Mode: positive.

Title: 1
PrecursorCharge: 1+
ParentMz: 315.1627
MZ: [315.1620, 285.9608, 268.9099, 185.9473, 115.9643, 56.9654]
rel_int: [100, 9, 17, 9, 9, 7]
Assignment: No annotation. Retention 7.1 min.

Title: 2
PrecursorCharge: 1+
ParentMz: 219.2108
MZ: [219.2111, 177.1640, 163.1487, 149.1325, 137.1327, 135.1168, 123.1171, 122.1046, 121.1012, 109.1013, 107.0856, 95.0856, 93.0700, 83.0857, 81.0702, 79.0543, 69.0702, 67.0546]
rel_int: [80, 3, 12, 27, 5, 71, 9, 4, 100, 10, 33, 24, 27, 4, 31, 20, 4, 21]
ion: ["C16H27+ (precursor)", null, "C12H19+ (C4H8 lost)", "C11H17+ (C5H10 lost)", "C10H17+ (C6H10 lost)", "C10H15+ (C6H12 lost)", "C9H15+ (C7H12 lost)", null, "C9H13+ (C7H14 lost)", "C8H13+ (C8H14 lost)", "C8H11+ (C8H16 lost)", "C7H11+ (C9H16 lost)", "C7H9+ (C9H18 lost)", "C6H11+ (C10H16 lost)", "C6H9+ (C10H18 lost)", "C6H7+ (C10H20 lost)", "C5H9+ (C11H18 lost)", "C5H7+ (C11H20 lost)"]
Assignment: Ion formula C16H27+; adduct and structure open. Retention 7.2 min.

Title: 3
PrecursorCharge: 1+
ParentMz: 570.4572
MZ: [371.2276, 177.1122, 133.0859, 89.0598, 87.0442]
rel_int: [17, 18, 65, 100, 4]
ion: ["C16H35O9+ (C13H29N lost)", "C8H17O4+", "C6H13O3+", "C4H9O2+", "C4H7O2+"]
Assignment: Likely formula C29H60O9 ([M+NH4]+, ion C29H64NO9+). Class: Organooxygen compounds. Retention 7.3 min.
Candidates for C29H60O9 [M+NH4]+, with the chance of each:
CCCCCCCCCCCC(C)OCCOCCOCCOCCOCCOCCOCCOCCO: 0.26
CCCCCCCCCCCCCOCCOCCOCCOCCOCCOCCOCCOCCO: 0.14
CCCCCCCCCCC(CC)OCCOCCOCCOCCOCCOCCOCCOCCO (in silico): 0.04
CCCCCCC(CCCCCC)OCCOCCOCCOCCOCCOCCOCCOCCO (in silico): 0.03
not listed: 0.53

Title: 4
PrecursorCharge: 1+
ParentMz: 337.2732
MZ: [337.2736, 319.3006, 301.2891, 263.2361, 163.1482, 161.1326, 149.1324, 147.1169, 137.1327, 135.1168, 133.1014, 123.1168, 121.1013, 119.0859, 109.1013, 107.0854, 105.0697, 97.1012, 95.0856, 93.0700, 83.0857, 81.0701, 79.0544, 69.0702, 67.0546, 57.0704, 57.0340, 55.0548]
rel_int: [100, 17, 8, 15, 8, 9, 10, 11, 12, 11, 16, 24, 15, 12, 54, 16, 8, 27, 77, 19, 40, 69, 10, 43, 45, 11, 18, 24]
ion: ["C21H37O3+ (precursor)", null, null, "C18H31O+ (C3H6O2 lost)", "C12H19+ (C9H18O3 lost)", "C12H17+ (C9H20O3 lost)", "C11H17+ (C10H20O3 lost)", "C11H15+ (C10H22O3 lost)", "C10H17+", "C10H15+", "C10H13+", "C9H15+", "C9H13+", "C9H11+", "C8H13+", "C8H11+", "C8H9+", "C7H13+", "C7H11+", "C7H9+", "C6H11+", "C6H9+", "C6H7+", "C5H9+", "C5H7+", "C4H9+", "C3H5O+", "C4H7+"]
Assignment: Ion formula C21H37O3+; adduct and structure open. Retention 7.3 min.

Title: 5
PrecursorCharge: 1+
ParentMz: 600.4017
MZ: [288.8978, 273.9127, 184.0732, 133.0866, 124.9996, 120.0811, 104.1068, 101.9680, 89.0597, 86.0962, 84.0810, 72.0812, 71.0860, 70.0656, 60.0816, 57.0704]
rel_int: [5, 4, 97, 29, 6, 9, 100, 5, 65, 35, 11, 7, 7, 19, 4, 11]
ion: [null, null, "C5H15NO4P+", null, "C2H6O4P+", "C8H10N+", "C5H14NO+", null, null, "C5H12N+", "C5H10N+", "C4H10N+", "C5H11+", "C4H8N+", "C3H10N+", "C4H9+"]
Assignment: LPC 24:4, C32H58NO7P, [M+H]+; lysophosphatidylcholine by its class-specific fragments. Retention 7.0 min.

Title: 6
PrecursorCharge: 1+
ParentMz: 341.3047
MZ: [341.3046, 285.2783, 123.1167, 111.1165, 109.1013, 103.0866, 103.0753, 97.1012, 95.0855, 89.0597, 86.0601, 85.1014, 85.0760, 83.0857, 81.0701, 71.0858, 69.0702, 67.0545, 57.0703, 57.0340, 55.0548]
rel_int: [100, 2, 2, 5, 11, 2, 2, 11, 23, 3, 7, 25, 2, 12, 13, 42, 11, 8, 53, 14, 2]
ion: ["C21H41O3+ (precursor)", null, "C9H15+", "C8H15+", "C8H13+", null, "C5H11O2+", "C7H13+", "C7H11+", null, null, "C6H13+", null, "C6H11+", "C6H9+", "C5H11+", "C5H9+", "C5H7+", "C4H9+", "C3H5O+", null]
Assignment: Ion formula C21H41O3+; adduct and structure open. Class: Glycerolipids. Retention 7.1 min.

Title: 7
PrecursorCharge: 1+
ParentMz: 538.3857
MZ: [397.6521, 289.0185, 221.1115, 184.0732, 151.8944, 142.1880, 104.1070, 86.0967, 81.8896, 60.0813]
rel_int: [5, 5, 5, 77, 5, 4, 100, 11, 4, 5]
ion: [null, null, null, "C5H15NO4P+", null, null, "C5H14NO+", "C5H12N+", null, "C3H10N+"]
Assignment: Level 3: LPC 19:0 | C27H56NO7P | [M+H]+. Retention 7.2 min.

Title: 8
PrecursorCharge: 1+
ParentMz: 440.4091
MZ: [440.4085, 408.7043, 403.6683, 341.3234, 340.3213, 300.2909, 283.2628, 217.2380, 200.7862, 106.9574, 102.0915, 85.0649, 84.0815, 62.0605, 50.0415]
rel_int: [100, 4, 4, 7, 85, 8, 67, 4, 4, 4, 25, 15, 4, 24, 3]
ion: ["C27H54NO3+ (precursor)", null, null, null, "C21H42NO2+ (C6H12O lost)", null, "C18H35O2+ (C9H19NO lost)", null, null, null, "C5H12NO+", "C5H9O+", "C5H10N+", "C2H8NO+", null]
Assignment: Likely formula C27H53NO3 ([M+H]+, ion C27H54NO3+). Class: Fatty Acyls. Retention 7.1 min.
Candidates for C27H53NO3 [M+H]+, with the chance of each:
CCCCCCCCCCCCCCCC(=O)OCCN1C(C)(C)CC(O)CC1(C)C (in silico): 0.20
not listed: 0.80

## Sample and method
Organism or sample type: Mus musculus
Acquired on: Q Exactive
Preparation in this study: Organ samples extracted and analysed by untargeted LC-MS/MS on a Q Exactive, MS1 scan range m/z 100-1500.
Sex: female
Material: spleen
Project: ABX 3D Mouse Plates 22-28
MassIVE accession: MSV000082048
